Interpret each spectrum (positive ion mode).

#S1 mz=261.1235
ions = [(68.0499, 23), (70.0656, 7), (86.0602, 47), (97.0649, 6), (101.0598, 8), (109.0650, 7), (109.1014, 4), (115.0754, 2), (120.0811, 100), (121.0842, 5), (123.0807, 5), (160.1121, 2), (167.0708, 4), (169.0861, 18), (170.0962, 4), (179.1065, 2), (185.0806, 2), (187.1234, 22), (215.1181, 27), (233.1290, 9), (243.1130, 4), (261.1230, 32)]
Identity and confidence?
The ion is C14H17N2O3+. Class: Carboxylic acids and derivatives. Confidence 1.00. It comes off at 132 s.
Annotated peaks: 261.1230: C14H17N2O3+ (precursor) | 233.1290: C13H17N2O2+ loss of CO | 215.1181: C13H15N2O+ loss of CH2O2 | 187.1234: C12H15N2+ loss of C2H2O3 | 169.0861: C9H13O3+ loss of C5H4N2 | 120.0811: C8H10N+ loss of C6H7NO3 | 109.0650: C7H9O+ loss of C7H8N2O2 | 101.0598: C5H9O2+ loss of C9H8N2O | 97.0649: C6H9O+ loss of C8H8N2O2 | 86.0602: C4H8NO+ loss of C10H9NO2 | 70.0656: C4H8N+ loss of C10H9NO3 | 68.0499: C4H6N+ loss of C10H11NO3

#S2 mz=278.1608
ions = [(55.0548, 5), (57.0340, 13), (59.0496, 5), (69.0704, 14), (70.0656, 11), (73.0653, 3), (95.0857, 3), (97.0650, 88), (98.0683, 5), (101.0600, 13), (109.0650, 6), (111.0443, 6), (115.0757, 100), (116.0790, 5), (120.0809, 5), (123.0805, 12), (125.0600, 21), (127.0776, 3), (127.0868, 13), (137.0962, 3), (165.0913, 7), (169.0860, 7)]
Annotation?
C12H24NO6+; most likely C12H20O6 as [M+NH4]+. No structure assigned. Confidence 0.91. It comes off at 132 s.
Annotated peaks: 169.0860: C9H13O3+ loss of C3H11NO3 | 165.0913: C10H13O2+ loss of C2H11NO4 | 125.0600: C7H9O2+ loss of C5H15NO4 | 115.0757: C6H11O2+ loss of C6H13NO4 | 111.0443: C6H7O2+ loss of C6H17NO4 | 109.0650: C7H9O+ loss of C5H15NO5 | 101.0600: C5H9O2+ loss of C7H15NO4 | 97.0650: C6H9O+ loss of C6H15NO5 | 69.0704: C5H9+ | 59.0496: C3H7O+ | 57.0340: C3H5O+ | 55.0548: C4H7+

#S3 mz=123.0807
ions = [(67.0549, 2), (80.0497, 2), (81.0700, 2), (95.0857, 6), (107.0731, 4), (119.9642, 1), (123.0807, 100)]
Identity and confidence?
The ion is C8H11O+. Possibly formed in the source. Confidence 0.97. It comes off at 132 s.
Annotated peaks: 95.0857: C7H11+ loss of CO | 81.0700: C6H9+ loss of C2H2O | 67.0549: C5H7+ loss of C3H4O

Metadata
Sample origin: Homo sapiens
Acquired on: Q Exactive
Preparation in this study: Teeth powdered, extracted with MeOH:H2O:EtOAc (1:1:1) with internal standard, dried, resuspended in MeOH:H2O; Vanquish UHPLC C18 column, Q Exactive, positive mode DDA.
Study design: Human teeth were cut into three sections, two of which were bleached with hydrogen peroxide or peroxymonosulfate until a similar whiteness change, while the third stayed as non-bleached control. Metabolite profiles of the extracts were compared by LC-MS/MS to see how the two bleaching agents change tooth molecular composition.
Treatment: peroxymonosulfate bleaching
Method: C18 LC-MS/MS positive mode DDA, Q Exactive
Material: tooth crown (enamel and dentin)
Dataset: phase 3 300 human teeth samples
